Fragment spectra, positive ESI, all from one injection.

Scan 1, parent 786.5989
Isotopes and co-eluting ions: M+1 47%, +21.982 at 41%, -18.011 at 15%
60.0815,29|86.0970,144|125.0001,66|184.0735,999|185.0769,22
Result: phosphatidylcholine; PC 36:2; C44H84NO8P; [M+H]+. Retention time: 108 s. Collision energy 35.
Peaks: m/z 86.0970 C5H12N+; m/z 125.0001 C2H6O4P+; m/z 184.0735 C5H15NO4P+

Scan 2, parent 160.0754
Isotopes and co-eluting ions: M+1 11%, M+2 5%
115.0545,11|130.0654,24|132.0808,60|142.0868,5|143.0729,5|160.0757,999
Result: Likely formula C10H9NO ([M+H]+, ion C10H10NO+). Retention time: 133 s. Collision energy 35.
Peaks: m/z 115.0545 C9H7+ loss of CH3NO; m/z 130.0654 C9H8N+ loss of CH2O; m/z 132.0808 C9H10N+ loss of CO; m/z 160.0757 precursor
Chance of each structure for C10H11NO2 [M+H-H2O]+: 11% 5-Hydroxytryptophol, OCCc1c[nH]c2ccc(O)cc12; 89% none of these

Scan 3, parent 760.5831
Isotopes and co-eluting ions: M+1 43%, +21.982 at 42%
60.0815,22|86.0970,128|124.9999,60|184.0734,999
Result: PC 34:1, C42H82NO8P, [M+H]+; phosphatidylcholine by its class-specific fragments. Retention time: 127 s. Collision energy 35.
Peaks: m/z 86.0970 C5H12N+; m/z 124.9999 C2H6O4P+; m/z 184.0734 C5H15NO4P+

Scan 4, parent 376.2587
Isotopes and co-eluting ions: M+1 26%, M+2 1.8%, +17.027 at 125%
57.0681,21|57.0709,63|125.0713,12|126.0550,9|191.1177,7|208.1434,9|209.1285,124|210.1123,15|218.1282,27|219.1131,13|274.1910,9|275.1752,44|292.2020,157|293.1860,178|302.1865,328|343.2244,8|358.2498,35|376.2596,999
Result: The ion is C21H34N3O3+. Retention time: 108 s. Collision energy 35.
Peaks: m/z 57.0709 C4H9+; m/z 209.1285 C11H17N2O2+ loss of C10H17NO; m/z 210.1123 C11H16NO3+ loss of C10H18N2; m/z 218.1282 C12H16N3O+ loss of C9H18O2; m/z 219.1131 C12H15N2O2+ loss of C9H19NO; m/z 275.1752 C16H23N2O2+ loss of C5H11NO; m/z 292.2020 C16H26N3O2+ loss of C5H8O; m/z 293.1860 C16H25N2O3+ loss of C5H9N; m/z 302.1865 C17H24N3O2+ loss of C4H10O; m/z 358.2498 C21H32N3O2+ loss of H2O; m/z 376.2596 precursor

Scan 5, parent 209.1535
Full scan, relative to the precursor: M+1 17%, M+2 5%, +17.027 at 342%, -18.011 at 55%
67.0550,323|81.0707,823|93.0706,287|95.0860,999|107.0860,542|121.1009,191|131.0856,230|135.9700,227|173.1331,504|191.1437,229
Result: The ion is C13H21O2+. Retention time: 48 s. Collision energy 35.
Peaks: m/z 67.0550 C5H7+ loss of C8H14O2; m/z 81.0707 C6H9+ loss of C7H12O2; m/z 93.0706 C7H9+ loss of C6H12O2; m/z 95.0860 C7H11+ loss of C6H10O2; m/z 107.0860 C8H11+ loss of C5H10O2; m/z 121.1009 C9H13+ loss of C4H8O2; m/z 131.0856 C10H11+ loss of C3H10O2; m/z 173.1331 C13H17+ loss of 2 H2O; m/z 191.1437 C13H19O+ loss of H2O

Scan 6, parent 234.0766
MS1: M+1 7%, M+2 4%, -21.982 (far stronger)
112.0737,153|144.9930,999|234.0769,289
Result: Likely formula C7H17NO4S ([M+Na]+, ion C7H17NNaO4S+). Class: Organic sulfonic acids and derivatives. Retention time: 153 s. Collision energy 35.
Peaks: m/z 112.0737 C4H11NNaO+ loss of C3H6O3S; m/z 144.9930 C3H6NaO3S+ loss of C4H11NO; m/z 234.0769 precursor
Chance of each structure for C7H17NO4S [M+Na]+: 33% C[N+](C)(CCO)CCCS(=O)(=O)[O-]; 67% none of these

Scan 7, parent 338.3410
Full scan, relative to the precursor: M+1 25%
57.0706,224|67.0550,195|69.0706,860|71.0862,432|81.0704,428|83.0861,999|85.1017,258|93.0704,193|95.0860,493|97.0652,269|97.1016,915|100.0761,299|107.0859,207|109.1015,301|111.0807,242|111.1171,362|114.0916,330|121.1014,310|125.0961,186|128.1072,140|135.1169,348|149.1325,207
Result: The ion is C22H44NO+. Retention time: 102 s. Collision energy 35.
Peaks: m/z 57.0706 C4H9+; m/z 67.0550 C5H7+; m/z 69.0706 C5H9+; m/z 71.0862 C5H11+; m/z 81.0704 C6H9+; m/z 83.0861 C6H11+; m/z 85.1017 C6H13+; m/z 93.0704 C7H9+; m/z 95.0860 C7H11+; m/z 97.0652 C6H9O+; m/z 97.1016 C7H13+; m/z 100.0761 C5H10NO+; m/z 107.0859 C8H11+; m/z 109.1015 C8H13+; m/z 111.0807 C7H11O+; m/z 111.1171 C8H15+; m/z 114.0916 C6H12NO+; m/z 121.1014 C9H13+; m/z 125.0961 C8H13O+; m/z 128.1072 C7H14NO+; m/z 135.1169 C10H15+; m/z 149.1325 C11H17+ loss of C11H27NO

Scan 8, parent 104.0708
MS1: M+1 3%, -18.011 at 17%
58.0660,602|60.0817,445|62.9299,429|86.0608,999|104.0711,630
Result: Likely formula C4H9NO2 ([M+H]+, ion C4H10NO2+). Class: Carboxylic acids and derivatives. Retention time: 48 s. Collision energy 35.
Peaks: m/z 58.0660 C3H8N+ loss of CH2O2; m/z 60.0817 C3H10N+ loss of CO2; m/z 86.0608 C4H8NO+ loss of H2O; m/z 104.0711 precursor
Chance of each structure for C4H9NO2 [M+H]+: 23% 3-aminoisobutanoic acid, CC(CN)C(=O)O; 77% none of these

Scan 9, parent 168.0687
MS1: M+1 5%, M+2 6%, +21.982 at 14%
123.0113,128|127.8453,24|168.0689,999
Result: The ion is C5H14NO3S+. May be an in-source fragment. Retention time: 64 s. Collision energy 35.
Peaks: m/z 123.0113 C3H7O3S+ loss of C2H7N; m/z 168.0689 precursor

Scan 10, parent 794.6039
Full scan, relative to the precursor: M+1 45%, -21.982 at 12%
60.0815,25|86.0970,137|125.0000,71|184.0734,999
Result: ether phosphatidylcholine; PC O-38:5; C46H84NO7P; [M+H]+. Retention time: 117 s. Collision energy 35.
Peaks: m/z 86.0970 C5H12N+; m/z 125.0000 C2H6O4P+; m/z 184.0734 C5H15NO4P+

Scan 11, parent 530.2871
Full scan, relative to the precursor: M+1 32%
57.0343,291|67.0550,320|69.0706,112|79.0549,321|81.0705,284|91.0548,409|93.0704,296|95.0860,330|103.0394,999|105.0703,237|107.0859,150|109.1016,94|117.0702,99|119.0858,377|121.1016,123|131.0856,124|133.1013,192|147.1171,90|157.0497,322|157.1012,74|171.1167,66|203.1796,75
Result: The ion is C26H45NO8P+. Class: Glycerophospholipids. Retention time: 108 s. Collision energy 35.
Peaks: m/z 57.0343 C3H5O+; m/z 67.0550 C5H7+; m/z 69.0706 C5H9+; m/z 79.0549 C6H7+; m/z 81.0705 C6H9+; m/z 91.0548 C7H7+; m/z 93.0704 C7H9+; m/z 95.0860 C7H11+; m/z 103.0394 C4H7O3+; m/z 105.0703 C8H9+; m/z 107.0859 C8H11+; m/z 109.1016 C8H13+; m/z 117.0702 C9H9+; m/z 119.0858 C9H11+; m/z 121.1016 C9H13+; m/z 131.0856 C10H11+; m/z 133.1013 C10H13+; m/z 147.1171 C11H15+; m/z 157.0497 C7H9O4+; m/z 157.1012 C12H13+; m/z 171.1167 C13H15+; m/z 203.1796 C15H23+

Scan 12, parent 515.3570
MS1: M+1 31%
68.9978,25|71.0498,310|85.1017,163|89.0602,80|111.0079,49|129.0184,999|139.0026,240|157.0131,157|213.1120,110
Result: Putatively Butyryl trihexyl citrate (C28H50O8, [M+H]+): CCCCCCOC(=O)CC(CC(=O)OCCCCCC)(OC(=O)CCC)C(=O)OCCCCCC. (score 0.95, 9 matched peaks). Retention time: 102 s. Collision energy 35.
Peaks: m/z 68.9978 C3HO2+; m/z 71.0498 C4H7O+; m/z 85.1017 C6H13+; m/z 111.0079 C5H3O3+; m/z 129.0184 C5H5O4+; m/z 157.0131 C6H5O5+; m/z 213.1120 C11H17O4+

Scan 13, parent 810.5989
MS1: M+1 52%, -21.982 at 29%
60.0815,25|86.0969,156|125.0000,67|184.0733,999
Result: [M+H]+ of PC 38:4, C46H84NO8P (rule-based lipid annotation). Retention time: 123 s. Collision energy 35.
Peaks: m/z 86.0969 C5H12N+; m/z 125.0000 C2H6O4P+; m/z 184.0733 C5H15NO4P+

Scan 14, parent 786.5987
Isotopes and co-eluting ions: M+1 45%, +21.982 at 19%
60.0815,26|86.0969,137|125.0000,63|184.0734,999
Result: Level 3: PC 36:2 | C44H84NO8P | [M+H]+. Retention time: 130 s. Collision energy 35.
Peaks: m/z 86.0969 C5H12N+; m/z 125.0000 C2H6O4P+; m/z 184.0734 C5H15NO4P+

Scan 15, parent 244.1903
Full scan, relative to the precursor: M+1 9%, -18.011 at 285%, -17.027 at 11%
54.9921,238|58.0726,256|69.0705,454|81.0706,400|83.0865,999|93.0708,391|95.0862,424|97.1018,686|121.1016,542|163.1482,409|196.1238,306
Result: The ion is C13H26NO3+. Retention time: 47 s. Collision energy 35.
Peaks: m/z 69.0705 C5H9+ loss of C8H17NO3; m/z 81.0706 C6H9+ loss of C7H17NO3; m/z 83.0865 C6H11+ loss of C7H15NO3; m/z 93.0708 C7H9+ loss of C6H17NO3; m/z 95.0862 C7H11+ loss of C6H15NO3; m/z 97.1018 C7H13+ loss of C6H13NO3; m/z 121.1016 C9H13+ loss of C4H13NO3; m/z 163.1482 C12H19+ loss of CH7NO3

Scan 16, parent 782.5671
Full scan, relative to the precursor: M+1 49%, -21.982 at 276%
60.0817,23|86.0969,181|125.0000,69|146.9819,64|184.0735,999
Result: The ion is C42H82NNaO8P+. Class: Glycerophospholipids. Another ion of the same compound would help confirm this. Retention time: 136 s. Collision energy 35.
Peaks: m/z 86.0969 C5H12N+; m/z 146.9819 C2H5NaO4P+

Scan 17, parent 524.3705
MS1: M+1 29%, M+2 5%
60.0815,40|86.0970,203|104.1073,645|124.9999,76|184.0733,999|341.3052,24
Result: Lipid: LPC 18:0 (C26H54NO7P, [M+H]+). Retention time: 113 s. Collision energy 35.
Peaks: m/z 60.0815 C3H10N+; m/z 86.0970 C5H12N+; m/z 104.1073 C5H14NO+; m/z 124.9999 C2H6O4P+; m/z 184.0733 C5H15NO4P+

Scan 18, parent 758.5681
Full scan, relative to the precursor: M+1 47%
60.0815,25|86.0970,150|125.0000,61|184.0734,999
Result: phosphatidylcholine; PC 34:2; C42H80NO8P; [M+H]+. Sum composition; the individual chains are not resolved. Retention time: 99 s. Collision energy 35.
Peaks: m/z 86.0970 C5H12N+; m/z 125.0000 C2H6O4P+; m/z 184.0734 C5H15NO4P+

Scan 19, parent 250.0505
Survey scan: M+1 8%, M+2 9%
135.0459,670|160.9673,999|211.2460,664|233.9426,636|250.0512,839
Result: The ion is C7H17KNO4S+. Another ion of the same compound would help confirm this. Retention time: 44 s. Collision energy 35.
Peaks: m/z 160.9673 C3H6KO3S+ loss of C4H11NO; m/z 250.0512 precursor

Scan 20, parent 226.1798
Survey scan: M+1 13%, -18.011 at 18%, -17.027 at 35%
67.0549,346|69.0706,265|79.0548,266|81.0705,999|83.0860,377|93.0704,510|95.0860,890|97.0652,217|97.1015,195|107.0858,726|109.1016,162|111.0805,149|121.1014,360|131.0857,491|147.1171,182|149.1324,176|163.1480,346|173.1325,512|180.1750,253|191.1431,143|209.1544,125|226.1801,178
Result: Level 3: related to the [M+H-H2O]+ ion of Brassylic acid, O=C(O)CCCCCCCCCCCC(=O)O, with +HN -O (-0.9840 Da). That gives C13H24NO2+. Probably O replaced by NH (such as acid to amide); the site is not known. Treat the relationship as a lead only. Retention time: 105 s. Collision energy 35.
Peaks: m/z 79.0548 C6H7+ loss of C7H17NO2; m/z 81.0705 C6H9+ loss of C7H15NO2; m/z 83.0860 C6H11+ loss of C7H13NO2; m/z 93.0704 C7H9+ loss of C6H15NO2; m/z 95.0860 C7H11+ loss of C6H13NO2; m/z 97.0652 C6H9O+ loss of C7H15NO; m/z 97.1015 C7H13+ loss of C6H11NO2; m/z 107.0858 C8H11+ loss of C5H13NO2; m/z 109.1016 C8H13+ loss of C5H11NO2; m/z 111.0805 C7H11O+ loss of C6H13NO; m/z 121.1014 C9H13+ loss of C4H11NO2; m/z 131.0857 C10H11+ loss of C3H13NO2; m/z 147.1171 C11H15+ loss of C2H9NO2; m/z 149.1324 C11H17+ loss of C2H7NO2; m/z 163.1480 C12H19+ loss of CH5NO2; m/z 173.1325 C13H17+ loss of 2 H2O + NH3; m/z 180.1750 C12H22N+ loss of CH2O2; m/z 191.1431 C13H19O+ loss of H2O + NH3; m/z 209.1544 C13H21O2+ loss of NH3; m/z 226.1801 precursor

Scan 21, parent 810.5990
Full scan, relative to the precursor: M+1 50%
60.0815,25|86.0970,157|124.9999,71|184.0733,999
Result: Lipid: PC 38:4 (C46H84NO8P, [M+H]+). Retention time: 99 s. Collision energy 35.
Peaks: m/z 86.0970 C5H12N+; m/z 124.9999 C2H6O4P+; m/z 184.0733 C5H15NO4P+

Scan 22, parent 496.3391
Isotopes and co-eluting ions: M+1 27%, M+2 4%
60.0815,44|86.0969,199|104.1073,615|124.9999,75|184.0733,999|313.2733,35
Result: [M+H]+ of LPC 16:0, C24H50NO7P (rule-based lipid annotation). Retention time: 114 s. Collision energy 35.
Peaks: m/z 60.0815 C3H10N+; m/z 86.0969 C5H12N+; m/z 104.1073 C5H14NO+; m/z 124.9999 C2H6O4P+; m/z 184.0733 C5H15NO4P+

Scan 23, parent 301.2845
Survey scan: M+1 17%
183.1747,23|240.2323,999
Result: The ion is C17H37N2O2+. Retention time: 117 s. Collision energy 35.
Peaks: m/z 240.2323 C15H30NO+ loss of C2H7NO
Chance of each structure for C17H36N2O2 [M+H]+: 22% lauramidopropyl dimethylamine oxide, CCCCCCCCCCCC(=O)NCCC[N+](C)(C)[O-]; 78% none of these

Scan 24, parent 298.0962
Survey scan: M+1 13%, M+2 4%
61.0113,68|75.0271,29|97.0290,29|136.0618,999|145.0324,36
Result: 5'-methylthioadenosine, C11H15N5O3S, [M+H]+, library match (level 2). SMILES c12ncnc(N)c1ncn2C1OC(CSC)C(O)C1O. Retention time: 149 s. Collision energy 35.
Peaks: m/z 61.0113 C2H5S+; m/z 75.0271 C3H7S+; m/z 97.0290 C5H5O2+; m/z 136.0618 C5H6N5+ protonated adenine; m/z 145.0324 C6H9O2S+ loss of C5H7N5O

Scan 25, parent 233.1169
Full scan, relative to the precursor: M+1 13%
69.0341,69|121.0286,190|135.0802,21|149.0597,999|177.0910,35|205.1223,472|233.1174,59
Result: The ion is C14H17O3+. Retention time: 114 s. Collision energy 35.
Peaks: m/z 69.0341 C4H5O+ loss of C10H12O2; m/z 121.0286 C7H5O2+ loss of C7H12O; m/z 149.0597 C9H9O2+ loss of C5H8O; m/z 205.1223 C13H17O2+ loss of CO; m/z 233.1174 precursor

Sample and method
Organism or sample type: Homo sapiens
MS platform: Thermo Q Exactive Orbitrap
Preparation in this study: Cells rinsed in ice-cold ammonium acetate, extracted with 80% methanol, dried, resuspended in water/acetonitrile; ZIC-pHILIC HILIC column, Q-Exactive, polarity switching, MS1 resolution 70,000.
Material: primary NK cells from blood
Time: day 3
Treatment: IL-2 and IL-15 stimulation
Study: Primary human and mouse NK cell metabolomics
Repository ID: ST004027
